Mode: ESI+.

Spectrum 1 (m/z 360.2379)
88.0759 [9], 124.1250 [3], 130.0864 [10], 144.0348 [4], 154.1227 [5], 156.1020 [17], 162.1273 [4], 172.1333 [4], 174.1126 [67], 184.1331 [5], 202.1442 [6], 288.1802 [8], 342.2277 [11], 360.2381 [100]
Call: Likely formula C18H33NO6 ([M+H]+, ion C18H34NO6+). (p = 0.84). tR 8.7 min.

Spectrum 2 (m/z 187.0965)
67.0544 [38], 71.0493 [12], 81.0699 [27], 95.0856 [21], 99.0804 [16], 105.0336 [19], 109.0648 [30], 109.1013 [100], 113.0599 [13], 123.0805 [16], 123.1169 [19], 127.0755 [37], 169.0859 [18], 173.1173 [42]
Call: Likely formula C9H14O4 ([M+H]+, ion C9H15O4+). (p = 0.92). tR 8.7 min.

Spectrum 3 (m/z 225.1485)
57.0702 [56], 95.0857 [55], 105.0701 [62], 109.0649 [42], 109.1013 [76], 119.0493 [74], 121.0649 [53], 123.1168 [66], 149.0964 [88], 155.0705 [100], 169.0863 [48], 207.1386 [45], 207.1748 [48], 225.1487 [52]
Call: The ion is C13H21O3+. (p = 1.00). tR 8.7 min.

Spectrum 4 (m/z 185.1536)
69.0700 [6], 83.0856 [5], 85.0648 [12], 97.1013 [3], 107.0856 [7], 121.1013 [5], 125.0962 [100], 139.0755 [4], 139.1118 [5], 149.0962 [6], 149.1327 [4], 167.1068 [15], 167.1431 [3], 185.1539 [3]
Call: The ion is C11H21O2+. (p = 1.00). tR 8.8 min.

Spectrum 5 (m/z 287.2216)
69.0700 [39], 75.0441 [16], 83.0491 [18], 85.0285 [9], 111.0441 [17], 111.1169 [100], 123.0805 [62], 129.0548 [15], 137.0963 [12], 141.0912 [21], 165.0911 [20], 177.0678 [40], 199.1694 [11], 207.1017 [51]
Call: Likely formula C16H30O4 ([M+H]+, ion C16H31O4+). (p = 0.94). tR 8.8 min.
Structure candidates for C16H30O4 [M+H]+, most likely first: 2,2,4-Trimethyl-1,3-pentadienol diisobutyrate, CC(C)C(=O)OCC(C)(C)C(OC(=O)C(C)C)C(C)C 0.18; other 0.82

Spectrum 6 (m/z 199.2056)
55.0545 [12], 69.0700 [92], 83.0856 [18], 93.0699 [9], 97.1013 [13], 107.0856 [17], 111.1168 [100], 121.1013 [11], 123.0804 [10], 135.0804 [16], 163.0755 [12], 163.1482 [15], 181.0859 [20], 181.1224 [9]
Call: Likely formula C13H26O ([M+H]+, ion C13H27O+). (p = 0.96). tR 8.9 min.

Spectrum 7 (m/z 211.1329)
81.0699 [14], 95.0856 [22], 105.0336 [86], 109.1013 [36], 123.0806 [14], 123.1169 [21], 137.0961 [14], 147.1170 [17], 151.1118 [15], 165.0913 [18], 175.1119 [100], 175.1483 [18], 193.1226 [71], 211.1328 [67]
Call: The ion is C12H19O3+. (p = 1.00). tR 8.9 min.

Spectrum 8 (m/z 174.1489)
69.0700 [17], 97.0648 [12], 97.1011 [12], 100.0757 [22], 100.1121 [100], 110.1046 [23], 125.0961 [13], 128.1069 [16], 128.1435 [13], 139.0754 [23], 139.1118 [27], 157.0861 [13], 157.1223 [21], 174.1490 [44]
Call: The ion is C9H20NO2+. (p = 1.00). tR 9.0 min.

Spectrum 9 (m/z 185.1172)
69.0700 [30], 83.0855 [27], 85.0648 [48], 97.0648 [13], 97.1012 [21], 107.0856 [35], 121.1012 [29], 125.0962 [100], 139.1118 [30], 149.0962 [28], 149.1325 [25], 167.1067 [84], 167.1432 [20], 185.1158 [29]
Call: Likely formula C10H16O3 ([M+H]+, ion C10H17O3+). (p = 0.86). tR 9.0 min.
Structure candidates for C10H16O3 [M+H]+, most likely first: 3-isopropenyl-6-oxoheptanoic acid, C=C(C)C(CCC(C)=O)CC(=O)O 0.14; other 0.86

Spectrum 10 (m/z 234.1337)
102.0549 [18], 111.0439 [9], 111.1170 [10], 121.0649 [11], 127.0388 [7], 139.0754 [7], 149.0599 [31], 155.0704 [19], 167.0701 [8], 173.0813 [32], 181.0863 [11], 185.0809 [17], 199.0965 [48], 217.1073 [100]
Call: Likely formula C10H16O5 ([M+NH4]+, ion C10H20NO5+). (p = 0.94). tR 9.1 min.

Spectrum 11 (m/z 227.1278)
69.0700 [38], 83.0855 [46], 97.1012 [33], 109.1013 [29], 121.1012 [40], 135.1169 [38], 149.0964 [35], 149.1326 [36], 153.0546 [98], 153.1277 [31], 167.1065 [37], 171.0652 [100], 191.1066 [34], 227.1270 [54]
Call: The ion is C12H19O4+. (p = 0.99). tR 9.1 min.

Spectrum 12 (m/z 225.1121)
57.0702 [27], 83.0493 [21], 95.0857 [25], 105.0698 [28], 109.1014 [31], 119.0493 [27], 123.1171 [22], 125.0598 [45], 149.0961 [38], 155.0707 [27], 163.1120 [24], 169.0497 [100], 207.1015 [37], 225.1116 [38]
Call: Likely formula C12H16O4 ([M+H]+, ion C12H17O4+). (p = 0.98). tR 9.1 min.

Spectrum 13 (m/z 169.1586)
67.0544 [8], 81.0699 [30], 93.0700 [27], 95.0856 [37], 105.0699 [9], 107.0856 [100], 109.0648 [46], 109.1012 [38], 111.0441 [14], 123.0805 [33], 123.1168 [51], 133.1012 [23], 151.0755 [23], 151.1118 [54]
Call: Likely formula C11H20O ([M+H]+, ion C11H21O+). (p = 0.90). tR 9.2 min.

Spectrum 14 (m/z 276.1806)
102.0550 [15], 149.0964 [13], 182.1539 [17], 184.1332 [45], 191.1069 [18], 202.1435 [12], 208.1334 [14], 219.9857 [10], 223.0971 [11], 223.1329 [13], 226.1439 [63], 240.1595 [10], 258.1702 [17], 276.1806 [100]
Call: Likely formula C13H25NO5 ([M+H]+, ion C13H26NO5+). (p = 0.88). tR 9.2 min.

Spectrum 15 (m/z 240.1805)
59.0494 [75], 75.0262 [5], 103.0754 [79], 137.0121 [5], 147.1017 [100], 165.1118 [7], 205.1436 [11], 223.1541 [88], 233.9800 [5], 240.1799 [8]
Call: [M+NH4]+ of C10H22O5: Tetraglyme, COCCOCCOCCOCCOC. (p = 0.96). tR 9.3 min.
Structure candidates for C10H22O5 [M+NH4]+, most likely first: Tetraglyme, COCCOCCOCCOCCOC 0.96; other 0.04

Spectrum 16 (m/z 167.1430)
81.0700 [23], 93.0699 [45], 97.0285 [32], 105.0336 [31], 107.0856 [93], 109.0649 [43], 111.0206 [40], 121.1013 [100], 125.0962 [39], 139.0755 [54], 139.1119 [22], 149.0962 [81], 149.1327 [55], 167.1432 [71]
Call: The ion is C11H19O+. (p = 1.00). tR 9.3 min.

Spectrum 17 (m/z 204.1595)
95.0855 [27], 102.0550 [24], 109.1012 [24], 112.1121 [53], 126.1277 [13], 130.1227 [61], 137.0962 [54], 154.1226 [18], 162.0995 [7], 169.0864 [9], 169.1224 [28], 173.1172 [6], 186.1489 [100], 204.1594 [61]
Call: The ion is C10H22NO3+. (p = 1.00). tR 9.3 min.

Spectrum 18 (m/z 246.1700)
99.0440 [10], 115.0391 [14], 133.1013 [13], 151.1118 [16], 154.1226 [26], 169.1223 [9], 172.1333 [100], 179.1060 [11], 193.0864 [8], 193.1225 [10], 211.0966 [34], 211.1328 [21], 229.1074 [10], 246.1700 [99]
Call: The ion is C12H24NO4+. (p = 0.99). tR 9.3 min.

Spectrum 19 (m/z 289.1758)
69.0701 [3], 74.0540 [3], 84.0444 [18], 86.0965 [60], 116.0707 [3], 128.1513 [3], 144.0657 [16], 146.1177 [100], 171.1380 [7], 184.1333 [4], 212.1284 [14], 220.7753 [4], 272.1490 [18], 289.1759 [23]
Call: Likely formula C13H24N2O5 ([M+H]+, ion C13H25N2O5+). (p = 0.99). tR 9.3 min.
Structure candidates for C13H24N2O5 [M+H]+, most likely first: COC(=O)C(N)CCC(=O)NC(CC(C)C)C(=O)OC (in silico) 0.13; other 0.87

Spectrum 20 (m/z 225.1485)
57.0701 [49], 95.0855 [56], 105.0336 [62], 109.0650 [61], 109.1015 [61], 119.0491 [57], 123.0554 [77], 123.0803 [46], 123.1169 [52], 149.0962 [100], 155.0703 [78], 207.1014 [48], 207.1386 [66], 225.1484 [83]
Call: Likely formula C13H20O3 ([M+H]+, ion C13H21O3+). (p = 1.00). tR 9.3 min.
Structure candidates for C13H20O3 [M+H]+, most likely first: Furfuryl octanoate, CCCCCCCC(=O)OCc1ccco1 0.14; other 0.86

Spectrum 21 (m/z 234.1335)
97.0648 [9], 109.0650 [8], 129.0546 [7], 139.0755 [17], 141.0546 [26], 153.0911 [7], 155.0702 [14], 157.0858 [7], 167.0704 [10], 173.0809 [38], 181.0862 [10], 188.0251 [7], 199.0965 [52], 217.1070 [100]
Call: Likely formula C10H16O5 ([M+NH4]+, ion C10H20NO5+). (p = 0.97). tR 9.5 min.

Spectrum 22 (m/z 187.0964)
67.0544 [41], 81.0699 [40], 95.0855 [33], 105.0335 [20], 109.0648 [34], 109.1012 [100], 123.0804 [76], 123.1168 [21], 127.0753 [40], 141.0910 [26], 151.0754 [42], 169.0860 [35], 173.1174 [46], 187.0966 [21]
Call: Likely formula C9H14O4 ([M+H]+, ion C9H15O4+). (p = 0.92). tR 9.5 min.

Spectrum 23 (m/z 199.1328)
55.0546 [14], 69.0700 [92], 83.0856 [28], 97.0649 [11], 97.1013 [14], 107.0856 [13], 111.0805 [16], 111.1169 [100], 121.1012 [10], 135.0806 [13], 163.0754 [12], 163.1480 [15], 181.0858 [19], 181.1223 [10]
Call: The ion is C11H19O3+. (p = 0.99). tR 9.5 min.

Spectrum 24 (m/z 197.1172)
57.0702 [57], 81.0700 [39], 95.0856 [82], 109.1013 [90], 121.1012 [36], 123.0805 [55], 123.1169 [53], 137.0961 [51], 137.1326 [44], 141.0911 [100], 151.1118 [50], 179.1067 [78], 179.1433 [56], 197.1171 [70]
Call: The ion is C11H17O3+. (p = 1.00). tR 9.6 min.

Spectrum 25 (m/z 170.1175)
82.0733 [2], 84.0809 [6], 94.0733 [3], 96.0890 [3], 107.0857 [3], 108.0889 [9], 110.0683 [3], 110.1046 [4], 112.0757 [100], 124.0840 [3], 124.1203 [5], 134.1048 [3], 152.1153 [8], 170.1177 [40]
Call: Likely formula C9H15NO2 ([M+H]+, ion C9H16NO2+). (p = 0.90). tR 9.6 min.

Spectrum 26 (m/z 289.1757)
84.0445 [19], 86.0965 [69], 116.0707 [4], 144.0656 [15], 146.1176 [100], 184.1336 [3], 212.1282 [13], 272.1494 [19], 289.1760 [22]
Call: Likely formula C13H24N2O5 ([M+H]+, ion C13H25N2O5+). (p = 1.00). tR 9.7 min.
Structure candidates for C13H24N2O5 [M+H]+, most likely first: COC(=O)C(N)CCC(=O)NC(CC(C)C)C(=O)OC (in silico) 0.13; other 0.87

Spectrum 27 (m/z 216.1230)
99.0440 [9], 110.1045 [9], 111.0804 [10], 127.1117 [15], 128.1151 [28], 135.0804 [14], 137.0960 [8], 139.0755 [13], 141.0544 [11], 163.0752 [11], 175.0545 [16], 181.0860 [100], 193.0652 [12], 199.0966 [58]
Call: The ion is C10H18NO4+. (p = 1.00). tR 9.7 min.

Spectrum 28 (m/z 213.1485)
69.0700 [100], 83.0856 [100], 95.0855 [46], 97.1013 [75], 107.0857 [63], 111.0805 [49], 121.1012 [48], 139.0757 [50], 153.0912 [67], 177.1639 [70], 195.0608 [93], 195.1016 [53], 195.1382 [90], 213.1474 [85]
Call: The ion is C12H21O3+. (p = 1.00). tR 9.7 min.

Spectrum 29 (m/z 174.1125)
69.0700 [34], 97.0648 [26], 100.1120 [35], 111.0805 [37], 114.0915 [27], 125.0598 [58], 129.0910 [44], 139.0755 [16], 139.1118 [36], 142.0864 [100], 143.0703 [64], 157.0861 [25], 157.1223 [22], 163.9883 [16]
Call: The ion is C8H16NO3+. (p = 1.00). tR 9.7 min.

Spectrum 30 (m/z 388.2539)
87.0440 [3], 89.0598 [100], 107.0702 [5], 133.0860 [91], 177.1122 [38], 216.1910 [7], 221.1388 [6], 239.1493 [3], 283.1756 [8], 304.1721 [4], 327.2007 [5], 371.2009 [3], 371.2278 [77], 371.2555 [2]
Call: [M+NH4]+ of C16H34O9: Octaethylene glycol, OCCOCCOCCOCCOCCOCCOCCOCCO. (p = 0.91). tR 9.8 min.
Structure candidates for C16H34O9 [M+NH4]+, most likely first: Octaethylene glycol, OCCOCCOCCOCCOCCOCCOCCOCCO 0.91; other 0.09

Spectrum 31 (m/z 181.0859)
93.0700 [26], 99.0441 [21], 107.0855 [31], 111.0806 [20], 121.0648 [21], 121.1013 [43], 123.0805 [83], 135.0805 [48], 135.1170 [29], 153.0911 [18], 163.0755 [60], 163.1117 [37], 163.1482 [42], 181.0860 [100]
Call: The ion is C10H13O3+. (p = 1.00). tR 9.9 min.

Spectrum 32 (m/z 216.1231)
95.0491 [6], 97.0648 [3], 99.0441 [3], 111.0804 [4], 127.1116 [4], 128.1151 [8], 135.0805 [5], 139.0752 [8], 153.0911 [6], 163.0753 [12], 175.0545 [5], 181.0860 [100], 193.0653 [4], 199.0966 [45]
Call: The ion is C10H18NO4+. (p = 1.00). tR 10.0 min.

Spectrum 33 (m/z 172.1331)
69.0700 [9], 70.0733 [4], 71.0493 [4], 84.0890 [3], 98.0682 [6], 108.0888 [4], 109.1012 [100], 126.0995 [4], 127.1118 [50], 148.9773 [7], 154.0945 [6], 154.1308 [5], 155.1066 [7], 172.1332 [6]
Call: The ion is C9H18NO2+. (p = 1.00). tR 10.0 min.

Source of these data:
Listed for the study as a whole: Synechococcus, environmental samples
MS platform: Q Exactive HF
Preparation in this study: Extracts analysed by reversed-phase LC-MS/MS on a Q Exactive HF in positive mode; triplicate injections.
Material: algae extract
Method: positive mode LC-MS/MS, Q Exactive HF
Title: DOM Interlab-LCMS 2021 - Lab24
MassIVE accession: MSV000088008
